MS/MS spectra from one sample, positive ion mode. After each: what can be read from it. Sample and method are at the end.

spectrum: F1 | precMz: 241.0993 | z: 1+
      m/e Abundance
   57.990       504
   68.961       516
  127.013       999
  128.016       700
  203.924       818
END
No annotation. Eluted at 26.9 min. Collision energy 53.

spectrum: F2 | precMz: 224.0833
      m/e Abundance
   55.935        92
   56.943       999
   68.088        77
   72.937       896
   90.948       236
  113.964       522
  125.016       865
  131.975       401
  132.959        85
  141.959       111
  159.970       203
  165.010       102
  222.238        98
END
Unassigned. Eluted at 27.2 min. Collision energy 53.

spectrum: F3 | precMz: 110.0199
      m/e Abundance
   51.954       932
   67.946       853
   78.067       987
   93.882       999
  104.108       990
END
No annotation. Eluted at 27.5 min. Collision energy 53.

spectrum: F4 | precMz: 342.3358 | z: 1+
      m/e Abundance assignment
   50.067       228
   55.054       207   C4H7+
   57.070       636   C4H9+
   69.071       221   C5H9+
   83.052       241
   96.065       241
  235.028       250
  283.264       999 C18H35O2+ (loss of C3H9N)
  309.757       278
  342.338       322 precursor
END
Composition C21H44NO2+; not identified further. Confidence 0.92. Eluted at 27.7 min. Collision energy 53.
Chance of each structure for C21H44NO2 [M]+: hexadecanoylcholine, CCCCCCCCCCCCCCCC(=O)OCC[N+](C)(C)C (15%); not listed (85%)

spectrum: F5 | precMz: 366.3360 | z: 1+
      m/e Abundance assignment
   53.039       366   C4H5+
   55.055       525   C4H7+
   67.055       999   C5H7+
   81.070       379   C6H9+
  116.038       341
  176.939       381
END
Composition C23H44NO2+; not identified further. Confidence 1.00. Eluted at 27.8 min. Collision energy 53.

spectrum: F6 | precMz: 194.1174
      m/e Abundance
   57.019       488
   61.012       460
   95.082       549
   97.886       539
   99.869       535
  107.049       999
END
Unknown. Eluted at 27.9 min. Collision energy 53.

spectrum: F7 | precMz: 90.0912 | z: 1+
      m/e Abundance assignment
   64.003       107
   70.065       219
   72.081       999 C4H10N+ (loss of H2O)
   90.092       357 precursor
END
C4H12NO+; most likely C4H11NO as [M+H]+. No structure assigned. Likely class: Organonitrogen compounds. Confidence 0.90. Eluted at 29.2 min. Collision energy 53.
Chance of each structure for C4H11NO [M+H]+: Dimethylethanolamine, CN(C)CCO (41%); 2-(ethylamino)ethanol, CCNCCO (9%); propan-2-yloxymethanamine, CC(C)OCN (3%); not listed (47%)

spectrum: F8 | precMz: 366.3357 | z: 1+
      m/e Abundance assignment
   55.055       539   C4H7+
   55.916       395
   67.009       392
   67.055       999   C5H7+
   81.070       675   C6H9+
   95.086       574  C7H11+
  108.029       409
  116.940       485
  275.870       486
  278.982       513
END
Composition C23H44NO2+; not identified further. Confidence 0.95. Eluted at 29.3 min. Collision energy 53.

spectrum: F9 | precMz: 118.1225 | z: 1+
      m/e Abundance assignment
   55.055       417 C4H7+ (loss of C2H9NO)
   55.057        78
   58.066       699 C3H8N+ (loss of C3H8O)
   59.050       170 C3H7O+ (loss of C3H9N)
   59.073       296
   71.967        90
   72.081       999 C4H10N+ (loss of C2H6O)
   78.882        85
  103.956       100
  118.123       135 precursor
END
Composition C6H16NO+; not identified further. Likely class: Organonitrogen compounds. Confidence 1.00. Eluted at 29.5 min. Collision energy 53.
Chance of each structure for C6H16NO [M]+: 2-methylcholine, CC(O)C[N+](C)(C)C (10%); not listed (90%)

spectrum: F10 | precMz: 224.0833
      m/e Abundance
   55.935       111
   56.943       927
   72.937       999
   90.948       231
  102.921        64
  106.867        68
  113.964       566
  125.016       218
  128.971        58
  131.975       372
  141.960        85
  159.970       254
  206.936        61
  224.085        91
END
No annotation. Eluted at 29.6 min. Collision energy 53.

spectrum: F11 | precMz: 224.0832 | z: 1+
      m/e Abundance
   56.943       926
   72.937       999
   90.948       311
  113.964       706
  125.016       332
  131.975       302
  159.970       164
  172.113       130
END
Unassigned. Eluted at 30.3 min. Collision energy 53.

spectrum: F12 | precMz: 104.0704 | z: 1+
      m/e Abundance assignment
   58.066       750 C3H8N+ (loss of CH2O2)
   60.081       999 C3H10N+ (loss of CO2)
   88.931        68
   97.860        72
END
C4H10NO2+; most likely C4H9NO2 as [M+H]+. No structure assigned. Confidence 0.94. Eluted at 30.3 min. Collision energy 53.
Chance of each structure for C4H9NO2 [M+H]+: N-Ethylglycine, CCNCC(=O)O (33%); Dimethylglycine, CN(C)CC(=O)O (8%); 2-aminobutyric acid, CCC(N)C(=O)O (6%); Methyl L-alaninate, COC(=O)C(C)N (4%); not listed (49%)

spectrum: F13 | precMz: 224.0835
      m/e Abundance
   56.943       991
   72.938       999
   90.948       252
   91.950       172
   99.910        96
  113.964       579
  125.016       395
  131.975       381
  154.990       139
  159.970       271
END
Not annotated. Eluted at 30.8 min. Collision energy 53.

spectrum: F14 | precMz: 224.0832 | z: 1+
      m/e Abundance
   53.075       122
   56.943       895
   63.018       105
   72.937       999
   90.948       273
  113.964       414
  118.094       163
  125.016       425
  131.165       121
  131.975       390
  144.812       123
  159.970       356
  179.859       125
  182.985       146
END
No confident match or formula. Eluted at 31.2 min. Collision energy 53.

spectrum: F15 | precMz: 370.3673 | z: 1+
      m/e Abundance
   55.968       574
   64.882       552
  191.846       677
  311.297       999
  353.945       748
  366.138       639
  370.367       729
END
Not annotated. Eluted at 31.3 min. Collision energy 53.

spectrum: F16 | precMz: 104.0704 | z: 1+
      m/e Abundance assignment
   58.066       961 C3H8N+ (loss of CH2O2)
   60.081       999 C3H10N+ (loss of CO2)
   91.950       172
   95.992       119
END
C4H10NO2+; most likely C4H9NO2 as [M+H]+. No structure assigned. Confidence 0.93. Eluted at 31.6 min. Collision energy 53.
Chance of each structure for C4H9NO2 [M+H]+: N-Ethylglycine, CCNCC(=O)O (33%); Dimethylglycine, CN(C)CC(=O)O (10%); 3-amino-1-hydroxybutan-2-one, CC(N)C(=O)CO (5%); not listed (52%)

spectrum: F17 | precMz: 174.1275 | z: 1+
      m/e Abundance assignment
   86.101       443
   91.055       804 C7H7+ (loss of C5H9N)
   91.951       497
  144.081       641 C10H10N+ (loss of C2H6)
  174.128       999 precursor
END
Composition C12H16N+; not identified further. Confidence 0.99. Eluted at 31.8 min. Collision energy 53.

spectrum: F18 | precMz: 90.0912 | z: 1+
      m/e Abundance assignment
   54.073       170
   70.065       237
   72.081       999 C4H10N+ (loss of H2O)
   90.092       420 precursor
END
C4H12NO+; most likely C4H11NO as [M+H]+. No structure assigned. Confidence 0.90. Eluted at 31.9 min. Collision energy 53.
Chance of each structure for C4H11NO [M+H]+: Dimethylethanolamine, CN(C)CCO (41%); 2-(ethylamino)ethanol, CCNCCO (11%); propan-2-yloxymethanamine, CC(C)OCN (4%); not listed (44%)

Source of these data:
Organism or sample type: Rattus norvegicus
Mass spectrometer: Thermo Q Exactive Orbitrap
This injection: treatment: vehicle (saline); time: 3 weeks treatment; material: serum; health: control (group housed); chromatography: HILIC; SeQuant ZIC-HILIC (150 x 2.1mm,5um); group: Control
Study: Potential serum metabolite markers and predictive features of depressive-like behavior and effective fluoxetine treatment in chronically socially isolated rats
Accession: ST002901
